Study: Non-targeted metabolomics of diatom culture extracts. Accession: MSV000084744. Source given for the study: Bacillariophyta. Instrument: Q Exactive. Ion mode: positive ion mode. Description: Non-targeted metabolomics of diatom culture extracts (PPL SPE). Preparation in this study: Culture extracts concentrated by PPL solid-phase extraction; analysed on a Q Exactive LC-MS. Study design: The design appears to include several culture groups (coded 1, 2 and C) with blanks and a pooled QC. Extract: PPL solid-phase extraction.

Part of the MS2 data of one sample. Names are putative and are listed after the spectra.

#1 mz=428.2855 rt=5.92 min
89.0602   1060 C4H9O2+
103.0757   1427 C5H11O2+
117.0548   10000 C5H9O3+
131.0704   3118 C6H11O3+
133.0859   449
147.1015   770 C7H15O3+
175.0965   460 C8H15O4+
411.2586   330
#2 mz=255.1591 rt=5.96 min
83.0496   508 C5H7O+
93.0702   338
107.0857   568 C8H11+
109.0650   308
111.0442   487 C6H7O2+
121.1012   469
125.0961   465 C8H13O+
131.0854   613 C10H11+
135.1167   323
145.1010   634
149.0959   580
153.0908   695 C9H13O2+
173.1323   2491 C13H17+ loss of CH6O4
177.0922   347
177.1271   4180 C12H17O+ loss of C2H6O3
191.1070   385
191.1427   5479 C13H19O+ loss of CH2O2 + H2O
211.0839   6855
219.1376   5718 C14H19O2+ loss of 2 H2O
237.1139   617
237.1481   10000 C14H21O3+ loss of H2O
#3 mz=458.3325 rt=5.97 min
75.0447   3230 C3H7O2+
83.0498   732 C5H7O+
85.0654   649 C5H9O+
87.0447   1099 C4H7O2+
89.0603   10000 C4H9O2+
95.0497   1128 C6H7O+
97.0653   1185 C6H9O+
99.0809   1190 C6H11O+
101.0602   2321 C5H9O2+
103.0758   8691 C5H11O2+
109.0652   640 C7H9O+
113.0601   1498 C6H9O2+
115.0757   2778 C6H11O2+
117.0913   3694 C6H13O2+
125.0599   753 C7H9O2+
133.0861   8281
135.0806   638
147.1016   6016 C7H15O3+
149.0962   641
161.1174   2395 C8H17O3+
167.1067   684 C10H15O2+
173.1174   1908 C9H17O3+
175.1330   1063 C9H19O3+
191.1279   3259 C9H19O4+
205.1431   1475 C10H21O4+
219.1587   673 C11H23O4+
249.1697   1398 C12H25O5+
441.3062   2278 C21H45O9+ loss of NH3
#4 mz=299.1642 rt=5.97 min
83.0497   2043 C5H7O+
95.0496   1890 C6H7O+
107.0859   1062 C8H11+
109.0651   1824 C7H9O+
119.0858   999 C9H11+
123.0442   1986 C7H7O2+
133.1013   1105
145.1012   1355
149.0961   1553
159.1168   1202 C12H15+
161.0960   1321 C11H13O+
169.1008   1172 C13H13+
173.0961   4155 C12H13O+
175.1118   1682 C12H15O+
179.1067   1138 C11H15O2+
183.0804   1632 C13H11O+
187.1117   2275 C13H15O+
197.0961   1396 C14H13O+
201.0909   1416 C13H13O2+ loss of C6H10O
203.1066   1155 C13H15O2+ loss of C6H8O
211.1482   1181 C16H19+ loss of C3H4O3
215.1067   2632 C14H15O2+ loss of C5H8O
217.1223   1202 C14H17O2+ loss of C5H6O
239.1438   2683 C17H19O+ loss of C2H4O2
249.1121   1326
257.1534   10000 C17H21O2+ loss of C2H2O
263.1281   1285
299.1648   4055 precursor
#5 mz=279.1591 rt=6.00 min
83.0497   3008 C5H7O+
85.0653   5420 C5H9O+
95.0495   1057 C6H7O+
99.0444   5713 C5H7O2+
105.0701   1046 C8H9+
113.0599   3127 C6H9O2+
119.0856   1263 C9H11+
121.0649   1105 C8H9O+
123.0805   1127
133.1011   1316
149.0960   1460
157.1011   2255 C12H13+
159.1167   1216 C12H15+
161.0959   1943 C11H13O+
163.0751   1085 C10H11O2+
165.0909   1886 C10H13O2+
173.1323   1060 C13H17+
175.1116   3508 C12H15O+
185.0960   1587 C13H13O+ loss of C3H10O3
201.1272   1857 C14H17O+ loss of C2H6O3
203.1064   4321 C13H15O2+ loss of C3H8O2
215.1427   1066 C15H19O+ loss of CH2O2 + H2O
219.1377   10000 C14H19O2+ loss of C2H4O2
221.1170   2878 C13H17O3+ loss of C3H6O
233.1531   1296 C15H21O2+ loss of CH2O2
243.1376   2642 C16H19O2+ loss of 2 H2O
261.1481   4636 C16H21O3+ loss of H2O
279.1582   5576 precursor

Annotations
1 (428.2855): Ion C19H42NO9+, likely [M+NH4]+ of C19H38O9; structure open.
2 (255.1591): Ion C14H23O4+, likely [M+H]+ of C14H22O4; structure open.
3 (458.3325): Ion C21H48NO9+, likely [M+NH4]+ of C21H44O9; structure open. (p = 0.98)
4 (299.1642): Composition C19H23O3+; not identified further.
5 (279.1591): Composition C16H23O4+; not identified further. (p = 0.98)
